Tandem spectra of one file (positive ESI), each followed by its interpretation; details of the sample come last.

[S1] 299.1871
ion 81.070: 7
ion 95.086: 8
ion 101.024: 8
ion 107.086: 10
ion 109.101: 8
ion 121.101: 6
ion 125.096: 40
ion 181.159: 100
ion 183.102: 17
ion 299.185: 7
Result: The ion is C16H27O5+. RT 214 s.
Assigned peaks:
  299.185 C16H27O5+ precursor
  183.102 C10H15O3+
  181.159 C12H21O+
  125.096 C8H13O+
  121.101 C9H13+
  109.101 C8H13+
  107.086 C8H11+
  101.024 C4H5O3+
  95.086 C7H11+
  81.070 C6H9+

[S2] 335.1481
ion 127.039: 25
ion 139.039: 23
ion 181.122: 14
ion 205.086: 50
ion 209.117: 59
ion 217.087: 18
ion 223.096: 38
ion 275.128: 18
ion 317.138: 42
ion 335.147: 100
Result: C18H23O6+ fits the precursor and fragments; [M+H]+ of C18H22O6. Structure not assigned. RT 204 s.
Assigned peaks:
  335.147 C18H23O6+ precursor
  317.138 C18H21O5+ loss of H2O
  275.128 C16H19O4+ loss of C2H4O2
  223.096 C12H15O4+
  217.087 C13H13O3+
  209.117 C12H17O3+
  205.086 C12H13O3+
  181.122 C11H17O2+
  139.039 C7H7O3+
  127.039 C6H7O3+

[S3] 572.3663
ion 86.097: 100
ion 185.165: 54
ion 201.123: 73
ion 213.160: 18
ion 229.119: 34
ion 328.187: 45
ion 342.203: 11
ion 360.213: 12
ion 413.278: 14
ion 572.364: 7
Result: Likely formula C27H49N5O8 ([M+H]+, ion C27H50N5O8+). RT 209 s.
Assigned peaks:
  572.364 C27H50N5O8+ precursor
  360.213 C16H30N3O6+
  342.203 C16H28N3O5+
  328.187 C15H26N3O5+
  229.119 C10H17N2O4+
  213.160 C11H21N2O2+
  201.123 C9H17N2O3+
  185.165 C10H21N2O+
  86.097 C5H12N+

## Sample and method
Organism: Bacillus subtilis
MS platform: Q Exactive
Data set: Bacillus-Fungus interaction IV
MassIVE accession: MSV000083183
